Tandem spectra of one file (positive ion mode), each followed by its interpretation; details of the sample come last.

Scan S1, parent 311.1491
Mz=105.0709, ab=63, ion=C8H9+; Mz=107.0863, ab=100, ion=C8H11+; Mz=109.1025, ab=21, ion=C8H13+; Mz=117.0713, ab=35, ion=C9H9+; Mz=119.0859, ab=71, ion=C9H11+; Mz=121.1018, ab=56, ion=C9H13+; Mz=129.0717, ab=24; Mz=131.0859, ab=47, ion=C10H11+; Mz=133.1007, ab=26, ion=C10H13+; Mz=135.1180, ab=55, ion=C10H15+; Mz=141.0708, ab=22, ion=C11H9+; Mz=143.0845, ab=45, ion=C11H11+; Mz=145.0641, ab=29, ion=C10H9O+; Mz=145.1013, ab=58, ion=C11H13+; Mz=147.0808, ab=27, ion=C10H11O+; Mz=147.1170, ab=35, ion=C11H15+; Mz=149.0251, ab=21; Mz=159.0816, ab=16, ion=C11H11O+; Mz=159.1181, ab=48, ion=C12H15+; Mz=161.0955, ab=19, ion=C11H13O+; Mz=163.1113, ab=29, ion=C11H15O+; Mz=169.1033, ab=36; Mz=177.1267, ab=32, ion=C12H17O+; Mz=189.1277, ab=20, ion=C13H17O+; Mz=236.1429, ab=26; Mz=247.1342, ab=50, ion=C15H19O3+ (loss of CH2O2 + H2O); Mz=248.1370, ab=19; Mz=275.1254, ab=18
Result: Ion C16H23O6+, likely [M+H]+ of C16H22O6; structure open. Retention time: 4.5 min. Energy setting: 15.

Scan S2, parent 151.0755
Mz=105.0694, ab=8, ion=C8H9+ (loss of CH2O2); Mz=107.0467, ab=13; Mz=107.0505, ab=18, ion=C7H7O+ (loss of C2H4O); Mz=108.0588, ab=34; Mz=109.0616, ab=8; Mz=113.9667, ab=12; Mz=123.0814, ab=86, ion=C8H11O+ (loss of CO); Mz=151.0755, ab=100, ion=C9H11O2+ precursor
Result: Ion C9H11O2+, likely [M+H]+ of C9H10O2; structure open. Retention time: 5.3 min. Energy setting: 15.

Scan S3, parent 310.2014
Mz=105.0710, ab=22, ion=C8H9+; Mz=107.0502, ab=5, ion=C7H7O+; Mz=107.0854, ab=18, ion=C8H11+; Mz=108.0880, ab=4; Mz=117.0709, ab=6, ion=C9H9+; Mz=119.0871, ab=6; Mz=121.1014, ab=100, ion=C9H13+; Mz=122.1059, ab=17; Mz=129.0704, ab=4, ion=C10H9+; Mz=131.0867, ab=6, ion=C10H11+; Mz=134.9477, ab=4; Mz=144.1035, ab=13; Mz=145.1088, ab=6; Mz=147.9082, ab=3; Mz=149.0973, ab=8, ion=C10H13O+; Mz=167.1075, ab=7, ion=C10H15O2+; Mz=171.1186, ab=6; Mz=189.1264, ab=4; Mz=209.8733, ab=47; Mz=210.8749, ab=8; Mz=210.8820, ab=8; Mz=211.8700, ab=10; Mz=227.8829, ab=7; Mz=250.8944, ab=4; Mz=250.9015, ab=10; Mz=251.1298, ab=14, ion=C14H19O4+ (loss of C3H9N); Mz=268.9142, ab=5; Mz=310.2023, ab=60, ion=C17H28NO4+ precursor
Result: Composition C17H28NO4+; not identified further. Class: Fatty Acyls. Retention time: 5.7 min. Energy setting: 15.

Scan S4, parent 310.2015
Mz=103.0535, ab=3; Mz=105.0697, ab=16, ion=C8H9+; Mz=107.0860, ab=8, ion=C8H11+; Mz=111.0427, ab=4; Mz=111.0467, ab=4; Mz=119.0862, ab=4; Mz=121.1015, ab=56, ion=C9H13+; Mz=123.1189, ab=3; Mz=125.0605, ab=8, ion=C7H9O2+; Mz=129.0704, ab=3; Mz=143.0820, ab=5; Mz=144.1018, ab=34, ion=C7H14NO2+; Mz=145.1012, ab=3; Mz=149.0966, ab=55, ion=C10H13O+; Mz=150.1014, ab=6; Mz=155.0869, ab=4; Mz=159.1170, ab=7, ion=C12H15+; Mz=166.1764, ab=3; Mz=167.1075, ab=100, ion=C10H15O2+; Mz=168.1096, ab=22; Mz=170.0892, ab=4; Mz=209.8744, ab=27; Mz=210.8783, ab=7; Mz=227.8863, ab=6; Mz=235.2768, ab=3; Mz=251.1270, ab=19, ion=C14H19O4+ (loss of C3H9N); Mz=252.1312, ab=5; Mz=310.2013, ab=69, ion=C17H28NO4+ precursor
Result: Composition C17H28NO4+; not identified further. Retention time: 5.9 min. Energy setting: 15.

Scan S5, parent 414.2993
Mz=105.0702, ab=100, ion=C8H9+; Mz=107.0857, ab=33, ion=C8H11+; Mz=119.0857, ab=76, ion=C9H11+; Mz=121.1029, ab=42; Mz=133.1019, ab=41, ion=C10H13+; Mz=134.1051, ab=24; Mz=135.1172, ab=41, ion=C10H15+; Mz=145.1012, ab=61, ion=C11H13+; Mz=147.1181, ab=61, ion=C11H15+; Mz=157.0998, ab=21; Mz=158.0795, ab=32; Mz=159.1174, ab=59, ion=C12H15+; Mz=179.1422, ab=21, ion=C12H19O+; Mz=186.1107, ab=20; Mz=187.1529, ab=20; Mz=201.1634, ab=64, ion=C15H21+; Mz=203.1433, ab=31, ion=C14H19O+; Mz=204.1501, ab=25; Mz=209.1188, ab=25, ion=C12H17O3+; Mz=211.1520, ab=22; Mz=229.1591, ab=37, ion=C16H21O+; Mz=239.1636, ab=86, ion=C14H23O3+; Mz=243.1739, ab=20, ion=C17H23O+; Mz=255.2127, ab=27, ion=C19H27+; Mz=321.2527, ab=36; Mz=338.2589, ab=21; Mz=339.2711, ab=37, ion=C24H35O+ (loss of C2H5NO2); Mz=414.2958, ab=23, ion=C26H40NO3+ precursor
Result: Composition C26H40NO3+; not identified further. Retention time: 6.9 min. Energy setting: 15.

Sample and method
MS platform: Waters SYNAPT G2-S
